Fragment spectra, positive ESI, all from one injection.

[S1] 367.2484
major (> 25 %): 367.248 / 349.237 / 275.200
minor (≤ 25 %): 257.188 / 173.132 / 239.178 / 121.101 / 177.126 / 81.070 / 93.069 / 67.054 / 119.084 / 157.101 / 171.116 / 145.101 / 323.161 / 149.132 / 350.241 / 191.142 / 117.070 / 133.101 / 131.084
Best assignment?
Ion C21H35O5+, likely [M+H]+ of C21H34O5; structure open. (p = 0.97). RT = 3.5 min.
Possible structures for C21H34O5 [M+H]+ (probability): CCC=CCC1C(=O)C=CC1CCCCCCCC(=O)OCC(O)CO 26%; something else 74%

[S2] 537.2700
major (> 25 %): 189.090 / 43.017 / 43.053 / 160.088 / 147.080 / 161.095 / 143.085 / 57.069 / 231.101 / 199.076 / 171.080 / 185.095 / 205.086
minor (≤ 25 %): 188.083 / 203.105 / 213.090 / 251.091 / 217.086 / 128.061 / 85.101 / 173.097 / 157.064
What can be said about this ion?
Assigned ions: 189.090 C12H13O2+, 147.080 C10H11O+, 43.053 C3H7+, 43.017 C2H3O+. Ion C28H41O10+, likely [M+H]+ of C28H40O10; structure open. (p = 0.93). RT = 3.9 min

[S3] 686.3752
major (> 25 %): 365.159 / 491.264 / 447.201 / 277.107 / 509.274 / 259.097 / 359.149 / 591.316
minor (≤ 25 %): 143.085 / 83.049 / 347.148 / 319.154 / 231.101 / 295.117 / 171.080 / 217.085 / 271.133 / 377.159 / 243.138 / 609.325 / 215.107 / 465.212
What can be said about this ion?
Fragments: 491.264 C27H39O8+, 365.159 C19H25O7+. Ion C34H56NO13+, likely [M+NH4]+ of C34H52O13; structure open. Likely class: Carboxylic acids and derivatives. (p = 0.93). RT = 4.0 min.
Possible structures for C34H52O13 [M+NH4]+ (probability): CC=C(C)C(=O)OC1C(C)=C2C(C1OC(=O)CCCCCCC)C(C)(OC(C)=O)CC(OC(=O)CCC)C(O)(C(C)(O)C(=O)O)C2O 29%; something else 71%

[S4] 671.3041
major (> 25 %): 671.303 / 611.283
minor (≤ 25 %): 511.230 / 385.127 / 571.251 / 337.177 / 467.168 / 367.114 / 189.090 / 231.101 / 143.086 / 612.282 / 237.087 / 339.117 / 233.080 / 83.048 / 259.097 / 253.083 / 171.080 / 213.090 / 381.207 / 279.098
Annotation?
Ion C34H48NaO12+, likely [M+Na]+ of C34H48O12; structure open. (p = 0.95). RT = 4.1 min

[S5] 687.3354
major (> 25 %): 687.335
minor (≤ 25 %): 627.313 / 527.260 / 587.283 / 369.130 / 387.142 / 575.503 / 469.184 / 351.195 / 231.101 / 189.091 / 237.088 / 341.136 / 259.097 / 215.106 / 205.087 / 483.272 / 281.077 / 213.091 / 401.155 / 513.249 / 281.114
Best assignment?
Ion C35H52NaO12+, likely [M+Na]+ of C35H52O12; structure open. Likely class: Carboxylic acids and derivatives. (p = 0.97). RT = 4.6 min.
Possible structures for C35H52O12 [M+Na]+ (probability): CC=C(C)C(=O)OC1C(C)=C2C(C1OC(=O)CCCCCCC)C(C)(OC(C)=O)CC(OC(=O)C(C)CC)C1(O)C2OC(=O)C1(C)O 9%; CC=C(C)C(=O)OC1C(C)=C2C(C1OC(=O)CCCCC(C)CC)C(C)(OC(C)=O)CC(OC(=O)CCC)C1(O)C2OC(=O)C1(C)O (in silico) 8%; CC=C(C)C(=O)OC1C(C)=C2C(C1OC(=O)CCCC(C)CC)C(C)(OC(C)=O)CC(OC(=O)C(C)CC)C1(O)C2OC(=O)C1(C)O 5%; something else 78%

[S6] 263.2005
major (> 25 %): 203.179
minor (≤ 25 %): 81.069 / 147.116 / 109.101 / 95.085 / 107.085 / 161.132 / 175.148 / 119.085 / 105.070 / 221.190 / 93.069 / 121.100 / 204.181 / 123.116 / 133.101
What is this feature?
Fragments: 203.179 C15H23+, 81.069 C6H9+. The ion is C17H27O2+. Likely class: Prenol lipids. (p = 1.00). RT = 4.6 min

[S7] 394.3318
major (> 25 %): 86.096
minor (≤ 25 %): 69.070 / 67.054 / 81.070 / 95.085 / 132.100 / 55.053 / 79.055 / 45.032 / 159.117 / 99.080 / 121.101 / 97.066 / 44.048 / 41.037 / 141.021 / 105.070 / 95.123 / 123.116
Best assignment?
Tentative: FA 18:2 amide of leucine (C24H43NO3, [M+H]+). (N-acyl amide). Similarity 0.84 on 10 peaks. RT = 4.7 min

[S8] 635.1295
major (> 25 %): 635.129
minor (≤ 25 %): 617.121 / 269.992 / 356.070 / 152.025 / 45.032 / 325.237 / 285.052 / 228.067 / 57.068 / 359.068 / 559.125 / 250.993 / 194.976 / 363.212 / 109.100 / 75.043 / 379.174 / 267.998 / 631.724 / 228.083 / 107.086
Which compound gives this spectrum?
Peaks explained: 617.121 C25H29BrF3N4O6+, 325.237 C20H29N4+, 194.976 C4H8BrN2O2+, 109.100 C8H13+. Ion C25H31BrF3N4O7+; neutral C25H30BrF3N4O7, RDBE 11; structure open. RT = 4.8 min

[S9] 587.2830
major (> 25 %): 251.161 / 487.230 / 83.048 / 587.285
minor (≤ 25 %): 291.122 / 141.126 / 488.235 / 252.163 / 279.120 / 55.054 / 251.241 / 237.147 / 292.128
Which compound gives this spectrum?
Main product ions: 291.122 C16H19O5+, 251.161 C13H24NaO3+, 83.048 C5H7O+. Ion C30H44NaO10+, likely [M+Na]+ of C30H44O10; structure open. Likely class: Benzodioxoles. (p = 0.98). RT = 4.8 min

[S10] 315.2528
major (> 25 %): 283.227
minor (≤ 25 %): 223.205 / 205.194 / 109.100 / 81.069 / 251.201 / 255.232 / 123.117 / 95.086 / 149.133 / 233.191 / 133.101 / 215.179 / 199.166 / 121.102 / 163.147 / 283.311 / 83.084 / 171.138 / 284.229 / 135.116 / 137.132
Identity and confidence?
Peaks explained: 283.227 C17H31O3+, 251.201 C16H27O2+, 223.205 C15H27O+, 205.194 C15H25+, 109.100 C8H13+, 81.069 C6H9+. Ion C18H35O4+, likely [M+H]+ of C18H34O4; structure open. Likely class: Fatty Acyls. (p = 0.99). RT = 4.9 min.
Possible structures for C18H34O4 [M+H]+ (probability): Dimethyl hexadecanedioate, COC(=O)CCCCCCCCCCCCCCC(=O)OC 48%; something else 52%

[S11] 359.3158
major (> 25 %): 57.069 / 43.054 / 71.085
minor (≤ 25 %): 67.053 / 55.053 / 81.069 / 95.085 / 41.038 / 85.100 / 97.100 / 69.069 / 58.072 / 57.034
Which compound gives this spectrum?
Ion C21H43O4+, likely [M+H]+ of C21H42O4; structure open. Likely class: Glycerolipids. (p = 0.99). RT = 5.3 min

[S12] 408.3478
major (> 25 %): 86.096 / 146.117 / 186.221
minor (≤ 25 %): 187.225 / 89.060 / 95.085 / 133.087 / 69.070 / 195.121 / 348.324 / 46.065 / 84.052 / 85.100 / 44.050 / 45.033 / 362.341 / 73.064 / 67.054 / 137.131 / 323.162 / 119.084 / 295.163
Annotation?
Ion C25H46NO3+, likely [M+H]+ of C25H45NO3; structure open. Likely class: Carboxylic acids and derivatives. (p = 0.86). RT = 5.5 min

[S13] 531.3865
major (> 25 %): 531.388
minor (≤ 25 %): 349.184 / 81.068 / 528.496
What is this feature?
Ion C27H56NaO8+, likely [M+Na]+ of C27H56O8; structure open. Likely class: Organooxygen compounds. This ion alone may not settle the call. (p = 0.91). RT = 9.3 min

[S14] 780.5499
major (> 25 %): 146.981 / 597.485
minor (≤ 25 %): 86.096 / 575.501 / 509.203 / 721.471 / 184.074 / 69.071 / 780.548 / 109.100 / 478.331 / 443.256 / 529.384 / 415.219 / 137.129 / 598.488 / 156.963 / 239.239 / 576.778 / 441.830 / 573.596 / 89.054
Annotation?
Main product ions: 478.331 C24H49NO6P+, 443.256 C23H40O6P+, 146.981 C2H5NaO4P+, 86.096 C5H12N+, 69.071 C5H9+. Ion C42H80NNaO8P+, likely [M+Na]+ of C42H80NO8P; structure open. Likely class: Glycerophospholipids. (p = 0.94). RT = 9.8 min

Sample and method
Organism: Thapsia garganica
Preparation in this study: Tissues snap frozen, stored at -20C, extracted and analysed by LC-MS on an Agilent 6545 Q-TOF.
Data set: Thapsia Chemical Defense
Keywords: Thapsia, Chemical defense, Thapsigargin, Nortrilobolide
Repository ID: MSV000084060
